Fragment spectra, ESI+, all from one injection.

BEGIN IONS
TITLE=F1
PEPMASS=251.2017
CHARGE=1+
251.2006 100 C16H27O2+ (precursor)
233.1902 8
215.1798 4 C16H23+
209.1905 3 C14H25O+
205.1954 12 C15H25+
191.1799 8 C14H23+
189.1643 3 C14H21+
175.1485 3 C13H19+
167.1066 8
163.1487 5 C12H19+
149.1327 12 C11H17+
147.1166 2
139.0755 3 C8H11O2+
137.1325 3 C10H17+
135.1171 16 C10H15+
133.1017 3 C10H13+
123.1173 6 C9H15+
121.1015 13 C9H13+
119.0862 3 C9H11+
111.0809 3 C7H11O+
111.0447 9 C6H7O2+
109.1017 13 C8H13+
107.0860 12 C8H11+
97.1018 5 C7H13+
95.0863 12 C7H11+
93.0705 10 C7H9+
85.0657 3 C5H9O+
83.0864 10 C6H11+
83.0499 2 C5H7O+
81.0707 12 C6H9+
79.0551 2 C6H7+
71.0499 3 C4H7O+
69.0708 10 C5H9+
67.0551 5 C5H7+
57.0708 4 C4H9+
55.0553 6 C4H7+
END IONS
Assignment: Likely formula C16H26O2 ([M+H]+, ion C16H27O2+). Eluted at 3968 s.

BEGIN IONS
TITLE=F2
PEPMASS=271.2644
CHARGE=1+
271.2633 100 C17H35O2+ (precursor)
253.1984 3
211.1130 3
199.1896 4
173.9606 3
167.9666 3
149.1327 4 C11H17+
135.1175 5 C10H15+
131.1071 6 C7H15O2+
121.1018 3 C9H13+
117.0917 19 C6H13O2+
115.9124 3
111.1180 4 C8H15+
107.0856 3 C8H11+
103.0761 38 C5H11O2+
97.1019 12 C7H13+
97.0656 5 C6H9O+
95.0863 4 C7H11+
93.0705 4 C7H9+
89.0606 5
87.0813 4 C5H11O+
85.1019 13 C6H13+
83.0863 18 C6H11+
81.0709 5 C6H9+
71.0865 29 C5H11+
69.0708 23 C5H9+
57.0711 40 C4H9+
55.0553 6 C4H7+
END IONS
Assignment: Likely formula C17H34O2 ([M+H]+, ion C17H35O2+). Class: Fatty Acyls. Eluted at 3968 s.
Chance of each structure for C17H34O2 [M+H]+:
- Methyl hexadecanoate, CCCCCCCCCCCCCCCC(=O)OC (37%)
- something else (63%)

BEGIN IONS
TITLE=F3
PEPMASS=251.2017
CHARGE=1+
251.2006 100 C16H27O2+ (precursor)
233.1899 10
215.1797 4 C16H23+
209.1899 2
205.1957 11 C15H25+
191.1796 7 C14H23+
177.1277 3 C12H17O+
167.1066 9
163.1482 4 C12H19+
163.1123 2 C11H15O+
149.1329 12 C11H17+
149.0967 4 C10H13O+
139.1121 2 C9H15O+
137.1328 4 C10H17+
135.1170 17 C10H15+
133.1016 5 C10H13+
125.0599 2 C7H9O2+
123.1172 9 C9H15+
121.1017 15 C9H13+
119.0859 2 C9H11+
111.0445 7 C6H7O2+
109.1016 12 C8H13+
107.0861 13 C8H11+
97.1018 6 C7H13+
95.0863 14 C7H11+
93.0705 10 C7H9+
85.0656 2 C5H9O+
85.0294 2 C4H5O2+
83.0864 11 C6H11+
81.0707 13 C6H9+
79.0551 2 C6H7+
71.0501 2 C4H7O+
69.0710 11 C5H9+
67.0552 4 C5H7+
57.0709 4 C4H9+
55.0554 5 C4H7+
END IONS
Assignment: Likely formula C16H26O2 ([M+H]+, ion C16H27O2+). Eluted at 3965 s.

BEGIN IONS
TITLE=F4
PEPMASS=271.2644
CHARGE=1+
271.2633 100 C17H35O2+ (precursor)
219.2107 4
135.1160 3
134.1681 3
131.1078 4 C7H15O2+
125.0965 5 C8H13O+
121.1018 6 C9H13+
117.0913 19 C6H13O2+
115.9790 2
115.0754 3 C6H11O2+
111.0811 4 C7H11O+
103.0759 37 C5H11O2+
97.1021 14 C7H13+
97.0655 4 C6H9O+
95.0863 11 C7H11+
85.1020 18 C6H13+
83.0863 19 C6H11+
81.0709 6 C6H9+
80.9935 3
71.0864 33 C5H11+
69.0709 19 C5H9+
68.9026 2
59.0500 4 C3H7O+
57.0710 39 C4H9+
55.0553 6 C4H7+
END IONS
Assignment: Likely formula C17H34O2 ([M+H]+, ion C17H35O2+). Class: Fatty Acyls. Eluted at 3967 s.
Chance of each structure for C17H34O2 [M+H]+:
- Methyl hexadecanoate, CCCCCCCCCCCCCCCC(=O)OC (37%)
- something else (63%)

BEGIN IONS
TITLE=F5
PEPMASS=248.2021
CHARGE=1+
248.2009 100 C16H26NO+ (precursor)
220.2059 8
192.1385 17 C12H18NO+
164.1950 1
150.0916 2 C9H12NO+
135.9039 1
124.0758 1 C7H10NO+
122.0970 1 C8H12N+
110.0603 1 C6H8NO+
108.0447 6 C6H6NO+
97.9921 1
80.0504 17 C5H6N+
63.0311 1
END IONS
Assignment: Ion formula C16H26NO+; adduct and structure open. Eluted at 3967 s.

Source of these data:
Species: Streptomyces coelicolor
Mass spectrometer: Diones UltiMate 3000
Preparation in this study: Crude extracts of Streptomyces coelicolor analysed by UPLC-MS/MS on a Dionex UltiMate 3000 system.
Dataset: Streptomyces data August 2019
Keywords: Streptomyces
